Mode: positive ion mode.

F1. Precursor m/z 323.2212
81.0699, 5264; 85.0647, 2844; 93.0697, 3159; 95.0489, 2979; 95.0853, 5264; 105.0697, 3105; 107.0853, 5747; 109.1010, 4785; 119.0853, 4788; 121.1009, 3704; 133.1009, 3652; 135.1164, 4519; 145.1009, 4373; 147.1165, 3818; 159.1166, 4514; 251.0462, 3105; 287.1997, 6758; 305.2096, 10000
Composition C19H31O4+; not identified further. Confidence 1.00. Retention time: 8.5 min.
Fragment ions: 81.0699 C6H9+ | 85.0647 C5H9O+ | 93.0697 C7H9+ | 95.0489 C6H7O+ | 95.0853 C7H11+ | 105.0697 C8H9+ | 107.0853 C8H11+ | 109.1010 C8H13+ | 119.0853 C9H11+ | 135.1164 C10H15+ | 287.1997 C19H27O2+ loss of 2 H2O | 305.2096 C19H29O3+ loss of H2O

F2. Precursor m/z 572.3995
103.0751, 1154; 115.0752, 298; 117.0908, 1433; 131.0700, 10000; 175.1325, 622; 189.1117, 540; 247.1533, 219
Ion C27H58NO11+, likely [M+NH4]+ of C27H54O11; structure open. Class: Organooxygen compounds. Confidence 0.99. Retention time: 8.5 min.
Possible structures for C27H54O11 [M+NH4]+ (probability): CC(O)COC(C)COC(C)COC(C)COC(C)COC(C)COC(C)COC(C)COC(C)C(=O)O (in silico) 0.21 | CC(O)COC(C)COC(C)COC(C)C(=O)OC(C)COC(C)COC(C)COC(C)COC(C)CO 0.06 | CC(O)COC(C)COC(C)COC(C)COC(C)COC(C)COC(C)COC(C)COCCC(=O)O 0.04 | something else 0.69
Fragment ions: 103.0751 C5H11O2+ | 117.0908 C6H13O2+ | 131.0700 C6H11O3+ | 175.1325 C9H19O3+ | 189.1117 C9H17O4+

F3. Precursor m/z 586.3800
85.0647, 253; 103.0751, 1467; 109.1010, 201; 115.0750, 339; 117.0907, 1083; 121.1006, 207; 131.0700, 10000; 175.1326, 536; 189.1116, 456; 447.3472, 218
Ion C27H56NO12+, likely [M+NH4]+ of C27H52O12; structure open. Class: Carboxylic acids and derivatives. Confidence 0.94. Retention time: 8.5 min.
Fragment ions: 103.0751 C5H11O2+ | 117.0907 C6H13O2+ | 131.0700 C6H11O3+ | 175.1326 C9H19O3+ | 189.1116 C9H17O4+

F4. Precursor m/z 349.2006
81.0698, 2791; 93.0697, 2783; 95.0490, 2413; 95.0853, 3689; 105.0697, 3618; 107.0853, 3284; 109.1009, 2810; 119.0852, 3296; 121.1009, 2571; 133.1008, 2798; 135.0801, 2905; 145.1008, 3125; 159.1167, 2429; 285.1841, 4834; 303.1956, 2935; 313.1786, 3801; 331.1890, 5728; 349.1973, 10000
Unknown. Retention time: 8.5 min.

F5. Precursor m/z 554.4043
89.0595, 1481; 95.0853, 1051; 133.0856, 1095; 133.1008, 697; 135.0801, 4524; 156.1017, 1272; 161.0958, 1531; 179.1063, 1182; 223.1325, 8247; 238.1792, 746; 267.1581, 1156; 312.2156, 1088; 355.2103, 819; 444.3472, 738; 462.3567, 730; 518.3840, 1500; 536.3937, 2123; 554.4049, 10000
Tentative composition C31H56NO7+. Confidence 0.65. Retention time: 8.5 min.
Fragment ions: 95.0853 C7H11+ | 135.0801 C9H11O+ | 156.1017 C8H14NO2+ | 161.0958 C11H13O+ | 179.1063 C11H15O2+ | 223.1325 C13H19O3+ | 238.1792 C14H24NO2+ | 267.1581 C15H23O4+ | 312.2156 C17H30NO4+ | 355.2103 C19H31O6+ | 444.3472 C28H46NO3+ | 462.3567 C28H48NO4+ loss of C3H8O3 | 518.3840 C31H52NO5+ loss of 2 H2O | 536.3937 C31H54NO6+ loss of H2O | 554.4049 C31H56NO7+ precursor

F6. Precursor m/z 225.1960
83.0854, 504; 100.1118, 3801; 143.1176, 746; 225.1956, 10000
[M+H]+ of C13H24N2O: Dicyclohexylurea, O=C(NC1CCCCC1)NC1CCCCC1. Class: Organic carbonic acids and derivatives. Confidence 0.98. Retention time: 8.4 min.
Possible structures for C13H24N2O [M+H]+ (probability): Dicyclohexylurea, O=C(NC1CCCCC1)NC1CCCCC1 0.98 | something else 0.02
Fragment ions: 83.0854 C6H11+ (piece *C1CCCCC1) | 100.1118 C6H14N+ (piece *NC1CCCCC1) | 143.1176 C7H15N2O+ (piece *NC(=O)NC1CCCCC1) | 225.1956 C13H25N2O+ precursor

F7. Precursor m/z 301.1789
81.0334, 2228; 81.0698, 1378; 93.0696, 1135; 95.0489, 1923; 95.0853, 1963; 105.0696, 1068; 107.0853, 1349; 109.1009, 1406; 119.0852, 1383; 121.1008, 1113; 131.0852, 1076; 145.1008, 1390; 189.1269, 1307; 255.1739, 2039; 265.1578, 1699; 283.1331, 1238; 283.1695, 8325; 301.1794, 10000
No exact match. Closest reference: 1-Naphthalenecarboxylic acid, 5-[2-(3-furanyl)ethyl]decahydro-1,4a-dimethyl-6-methylene-, (1S,4aS,5R)-, C=C1CCC2C(C)(C(=O)O)CCCC2(C)C1CCc1ccoc1 ([M+H]+ 317.2111), shifted by -16.0313 (-CH4). Ion C19H25O3+, neutral C19H24O3. The formula is firmer than the structure. Retention time: 8.5 min.
Fragment ions: 81.0334 C5H5O+ | 81.0698 C6H9+ | 93.0696 C7H9+ | 95.0489 C6H7O+ | 95.0853 C7H11+ | 105.0696 C8H9+ | 107.0853 C8H11+ | 109.1009 C8H13+ | 119.0852 C9H11+ | 131.0852 C10H11+ | 255.1739 C18H23O+ loss of CH2O2 | 265.1578 C19H21O+ loss of 2 H2O | 283.1695 C19H23O2+ loss of H2O | 301.1794 C19H25O3+ precursor

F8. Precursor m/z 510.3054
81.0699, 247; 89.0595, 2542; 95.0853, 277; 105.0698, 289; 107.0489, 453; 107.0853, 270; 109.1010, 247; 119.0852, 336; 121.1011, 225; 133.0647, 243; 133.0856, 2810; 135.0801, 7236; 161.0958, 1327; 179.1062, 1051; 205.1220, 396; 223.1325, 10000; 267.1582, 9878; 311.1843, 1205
Ion C27H44NO8+, likely [M+NH4]+ of C27H40O8; structure open. Class: Benzene and substituted derivatives. Confidence 0.97. Retention time: 8.4 min.
Possible structures for C27H40O8 [M+NH4]+ (probability): CC(C)(c1ccc(OCCOCCOCCO)cc1)c1ccc(OCCOCCOCCO)cc1 0.25 | CC(C)(c1ccc(OCCOCCO)cc1)c1ccc(OCCOCCOCCOCCO)cc1 (in silico) 0.08 | CCC(c1ccc(OCCOCCOCCO)cc1)c1ccc(OCCOCCOCCO)cc1 0.04 | something else 0.63
Fragment ions: 107.0489 C7H7O+ | 135.0801 C9H11O+ | 161.0958 C11H13O+ | 179.1062 C11H15O2+ | 223.1325 C13H19O3+ | 267.1582 C15H23O4+ | 311.1843 C17H27O5+

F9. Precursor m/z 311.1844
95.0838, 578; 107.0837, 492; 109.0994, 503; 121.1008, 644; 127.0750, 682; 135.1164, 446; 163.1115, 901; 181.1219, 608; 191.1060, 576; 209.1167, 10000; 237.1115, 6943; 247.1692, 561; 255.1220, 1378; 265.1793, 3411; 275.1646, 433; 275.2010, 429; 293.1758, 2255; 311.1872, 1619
Composition C17H27O5+; not identified further. Confidence 0.94. Retention time: 8.4 min.
Fragment ions: 127.0750 C7H11O2+ | 135.1164 C10H15+ | 163.1115 C11H15O+ | 181.1219 C11H17O2+ | 191.1060 C12H15O2+ | 209.1167 C12H17O3+ | 237.1115 C13H17O4+ loss of C4H10O | 247.1692 C16H23O2+ loss of CH2O2 + H2O | 255.1220 C13H19O5+ loss of C4H8 | 265.1793 C16H25O3+ loss of CH2O2 | 311.1872 C17H27O5+ precursor

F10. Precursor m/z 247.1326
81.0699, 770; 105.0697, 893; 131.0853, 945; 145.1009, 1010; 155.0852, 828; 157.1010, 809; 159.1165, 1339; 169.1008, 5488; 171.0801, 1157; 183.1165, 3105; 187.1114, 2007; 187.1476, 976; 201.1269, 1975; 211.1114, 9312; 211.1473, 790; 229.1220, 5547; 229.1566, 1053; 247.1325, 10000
Composition C15H19O3+; not identified further. Confidence 1.00. Retention time: 8.5 min.
Fragment ions: 81.0699 C6H9+ | 105.0697 C8H9+ | 131.0853 C10H11+ | 155.0852 C12H11+ loss of C3H8O3 | 157.1010 C12H13+ loss of C3H6O3 | 169.1008 C13H13+ loss of C2H6O3 | 171.0801 C12H11O+ loss of C3H8O2 | 183.1165 C14H15+ loss of CH2O2 + H2O | 187.1114 C13H15O+ loss of C2H4O2 | 201.1269 C14H17O+ loss of CH2O2 | 211.1114 C15H15O+ loss of 2 H2O | 229.1220 C15H17O2+ loss of H2O | 247.1325 C15H19O3+ precursor

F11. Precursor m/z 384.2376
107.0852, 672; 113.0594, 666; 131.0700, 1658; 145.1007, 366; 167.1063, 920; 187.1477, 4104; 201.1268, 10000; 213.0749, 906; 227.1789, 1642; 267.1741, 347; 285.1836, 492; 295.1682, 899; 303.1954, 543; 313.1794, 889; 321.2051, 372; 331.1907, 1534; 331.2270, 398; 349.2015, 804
Ion C20H34NO6+, likely [M+NH4]+ of C20H30O6; structure open. Confidence 0.97. Retention time: 8.6 min.
Fragment ions: 107.0852 C8H11+ | 113.0594 C6H9O2+ | 131.0700 C6H11O3+ | 167.1063 C10H15O2+ | 187.1477 C14H19+ | 201.1268 C14H17O+ | 213.0749 C10H13O5+ | 227.1789 C17H23+ | 285.1836 C19H25O2+ loss of CH9NO4 | 295.1682 C20H23O2+ loss of H11NO4 | 303.1954 C19H27O3+ loss of CH7NO3 | 313.1794 C20H25O3+ loss of H9NO3 | 331.1907 C20H27O4+ loss of 2 H2O + NH3

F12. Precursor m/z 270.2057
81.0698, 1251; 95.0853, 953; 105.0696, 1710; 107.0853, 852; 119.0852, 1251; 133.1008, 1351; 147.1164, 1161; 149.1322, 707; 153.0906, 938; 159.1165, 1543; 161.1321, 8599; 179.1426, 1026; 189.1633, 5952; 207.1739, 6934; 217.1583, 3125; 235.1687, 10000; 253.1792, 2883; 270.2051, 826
Ion C15H28NO3+, likely [M+NH4]+ of C15H24O3; structure open. Class: Prenol lipids. Confidence 0.99. Retention time: 8.5 min.
Fragment ions: 81.0698 C6H9+ | 95.0853 C7H11+ | 105.0696 C8H9+ | 107.0853 C8H11+ | 119.0852 C9H11+ | 149.1322 C11H17+ | 153.0906 C9H13O2+ | 161.1321 C12H17+ | 179.1426 C12H19O+ loss of C3H9NO2 | 189.1633 C14H21+ loss of CH7NO3 | 207.1739 C14H23O+ loss of CH5NO2 | 217.1583 C15H21O+ loss of 2 H2O + NH3 | 235.1687 C15H23O2+ loss of H2O + NH3 | 253.1792 C15H25O3+ loss of NH3 | 270.2051 C15H28NO3+ precursor
